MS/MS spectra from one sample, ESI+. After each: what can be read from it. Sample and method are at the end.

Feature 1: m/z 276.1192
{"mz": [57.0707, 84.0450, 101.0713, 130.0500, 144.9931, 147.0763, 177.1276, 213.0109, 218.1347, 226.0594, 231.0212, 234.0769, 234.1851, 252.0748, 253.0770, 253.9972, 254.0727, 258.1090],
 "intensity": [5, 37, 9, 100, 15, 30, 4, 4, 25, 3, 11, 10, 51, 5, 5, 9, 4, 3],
 "ann": ["C4H9+", "C4H6NO+ (C6H12N2O5 lost)", "C4H9N2O+ (C6H9NO5 lost)", "C5H8NO3+ (C5H10N2O3 lost)", "", "C5H11N2O3+ (C5H7NO3 lost)", "", "", "", "", "", "", "", "", "", "", "", ""]}
Interpretation: The ion is C10H18N3O6+. Estimated probability 0.99.

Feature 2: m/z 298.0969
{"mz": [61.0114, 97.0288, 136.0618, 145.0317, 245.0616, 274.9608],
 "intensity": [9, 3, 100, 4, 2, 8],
 "ann": ["C2H5S+", "C5H5O2+", "C5H6N5+ protonated adenine", "C6H9O2S+ (C5H7N5O lost)", "", ""]}
Interpretation: [M+H]+ of 5'-methylthioadenosine (C11H15N5O3S); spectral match. CSCC1OC(n2cnc3c(N)ncnc32)C(O)C1O. Belongs to Nucleosides, nucleotides, and analogues / 5-deoxyribonucleosides. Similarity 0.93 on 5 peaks.

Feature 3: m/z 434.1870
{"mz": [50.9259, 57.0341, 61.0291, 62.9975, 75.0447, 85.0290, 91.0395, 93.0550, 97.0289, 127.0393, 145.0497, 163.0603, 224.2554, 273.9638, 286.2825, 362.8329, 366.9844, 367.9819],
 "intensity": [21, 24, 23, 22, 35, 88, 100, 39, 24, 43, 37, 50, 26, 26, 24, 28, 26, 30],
 "ann": ["", "C3H5O+", "C2H5O2+", "", "C3H7O2+", "C4H5O2+", "C3H7O3+", "C3H9O3+", "C5H5O2+", "C6H7O3+", "C6H9O4+", "C6H11O5+", "", "", "", "", "", ""]}
Interpretation: C15H32NO13+; most likely C15H28O13 as [M+NH4]+. No structure assigned. Class: Glycerolipids. Estimated probability 0.93.
Candidates for C15H28O13 [M+NH4]+, with the chance of each: OCC(O)COC1OC(COC2OC(CO)C(O)C(O)C2O)C(O)C(O)C1O 9%; OCC1OC(OCC(O)COC2OC(CO)C(O)C(O)C2O)C(O)C(O)C1O 5%; 2-(D-glucopyranosyloxy)-3-hydroxypropyl D-galactopyranoside, OCC(COC1OC(CO)C(O)C(O)C1O)OC1OC(CO)C(O)C(O)C1O 4%; other 82%

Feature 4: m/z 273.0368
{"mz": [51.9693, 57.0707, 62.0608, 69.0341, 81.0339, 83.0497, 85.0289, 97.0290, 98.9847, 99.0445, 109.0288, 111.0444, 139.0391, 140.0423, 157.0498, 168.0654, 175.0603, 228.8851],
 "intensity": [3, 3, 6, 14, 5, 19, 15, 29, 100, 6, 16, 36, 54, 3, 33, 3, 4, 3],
 "ann": ["", "", "", "C4H5O+", "C5H5O+ (C2H9O8P lost)", "", "C4H5O2+ (C3H9O7P lost)", "C5H5O2+ (C2H9O7P lost)", "H4O4P+ (C7H10O5 lost)", "C5H7O2+ (C2H7O7P lost)", "C6H5O2+ (CH9O7P lost)", "C6H7O2+ (CH7O7P lost)", "C7H7O3+ (H7O6P lost)", "", "", "", "", ""]}
Interpretation: Level 3: related to the [M+H]+ ion of Glucose 6-phosphate, O=CC(O)C(O)C(O)C(O)COP(=O)(O)O, with +C (+12.0000 Da). 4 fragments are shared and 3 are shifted. Likely C7H13O9P, observed as [M+H]+. Treat the relationship as a lead only. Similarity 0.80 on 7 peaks.

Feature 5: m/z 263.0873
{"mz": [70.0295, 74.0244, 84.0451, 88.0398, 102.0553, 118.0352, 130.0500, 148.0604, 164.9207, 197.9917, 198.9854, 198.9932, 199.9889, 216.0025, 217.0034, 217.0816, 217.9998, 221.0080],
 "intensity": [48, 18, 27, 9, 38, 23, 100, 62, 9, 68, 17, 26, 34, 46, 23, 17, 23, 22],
 "ann": ["C3H4NO+ (C6H11NO6 lost)", "C2H4NO2+ (C7H11NO5 lost)", "C4H6NO+ (C5H9NO6 lost)", "C3H6NO2+ (C6H9NO5 lost)", "C4H8NO2+ (C5H7NO5 lost)", "", "C5H8NO3+ (C4H7NO4 lost)", "C5H10NO4+ (C4H5NO3 lost)", "", "", "", "", "", "", "", "C8H13N2O5+ (CH2O2 lost)", "", ""]}
Interpretation: C9H15N2O7+; most likely C9H14N2O7 as [M+H]+. No structure assigned. Class: Carboxylic acids and derivatives. Estimated probability 0.90.
Candidates for C9H14N2O7 [M+H]+, with the chance of each: beta-Asp-Glu, NC(CC(=O)NC(CCC(=O)O)C(=O)O)C(=O)O 15%; Asp-Glu, NC(CC(=O)O)C(=O)NC(CCC(=O)O)C(=O)O 14%; Glutamylaspartate, NC(CCC(=O)NC(CC(=O)O)C(=O)O)C(=O)O 14%; other 57%

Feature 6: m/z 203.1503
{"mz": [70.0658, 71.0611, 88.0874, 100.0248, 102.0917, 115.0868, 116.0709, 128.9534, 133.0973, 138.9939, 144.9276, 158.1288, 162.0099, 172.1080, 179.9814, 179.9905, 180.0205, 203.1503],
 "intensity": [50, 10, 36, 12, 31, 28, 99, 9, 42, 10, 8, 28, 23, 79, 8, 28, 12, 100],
 "ann": ["C4H8N+ (C4H11N3O2 lost)", "C3H7N2+ (C5H12N2O2 lost)", "C3H10N3+ (C5H9NO2 lost)", "", "C5H12NO+ (C3H7N3O lost)", "C5H11N2O+ (C3H8N2O lost)", "C5H10NO2+ (C3H9N3 lost)", "", "C5H13N2O2+ (C3H6N2 lost)", "", "", "C7H16N3O+ (CH3NO lost)", "", "C7H14N3O2+ (CH5N lost)", "", "", "", "C8H19N4O2+ (precursor)"]}
Interpretation: C8H18N4O2, seen as [M+H]+; assigned to Symmetric dimethylarginine, CN=C(NC)NCCCC(N)C(=O)O. Class: Carboxylic acids and derivatives. Estimated probability 0.91.
Candidates for C8H18N4O2 [M+H]+, with the chance of each: Symmetric dimethylarginine, CN=C(NC)NCCCC(N)C(=O)O 91%; other 9%

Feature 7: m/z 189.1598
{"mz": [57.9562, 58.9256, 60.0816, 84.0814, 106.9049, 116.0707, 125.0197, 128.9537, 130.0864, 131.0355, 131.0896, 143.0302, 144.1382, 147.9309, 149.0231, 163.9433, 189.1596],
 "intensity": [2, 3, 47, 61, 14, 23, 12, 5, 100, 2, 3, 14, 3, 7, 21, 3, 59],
 "ann": ["", "", "C3H10N+ (C6H11NO2 lost)", "C5H10N+ (C4H11NO2 lost)", "", "C5H10NO2+ (C4H11N lost)", "", "", "C6H12NO2+ (C3H9N lost)", "", "", "", "", "", "", "", "C9H21N2O2+ (precursor)"]}
Interpretation: The ion is C9H21N2O2+. Class: Carboxylic acids and derivatives. Estimated probability 1.00.

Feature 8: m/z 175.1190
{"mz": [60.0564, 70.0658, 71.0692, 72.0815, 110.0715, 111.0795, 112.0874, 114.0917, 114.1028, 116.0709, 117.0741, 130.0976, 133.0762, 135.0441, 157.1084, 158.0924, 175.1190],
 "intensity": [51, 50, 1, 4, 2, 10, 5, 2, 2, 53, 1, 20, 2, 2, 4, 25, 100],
 "ann": ["", "C4H8N+ (C2H7N3O2 lost)", "", "C4H10N+ (C2H5N3O2 lost)", "", "", "C5H10N3+ (CH5NO2 lost)", "", "C5H12N3+ (CH3NO2 lost)", "C5H10NO2+ (CH5N3 lost)", "", "C5H12N3O+ (CH3NO lost)", "", "", "C6H13N4O+ (H2O lost)", "C6H12N3O2+ (NH3 lost)", "C6H15N4O2+ (precursor)"]}
Interpretation: Putatively Arginine (C6H14N4O2, [M+H]+): N=C(N)NCCCC(N)C(=O)O. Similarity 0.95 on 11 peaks.
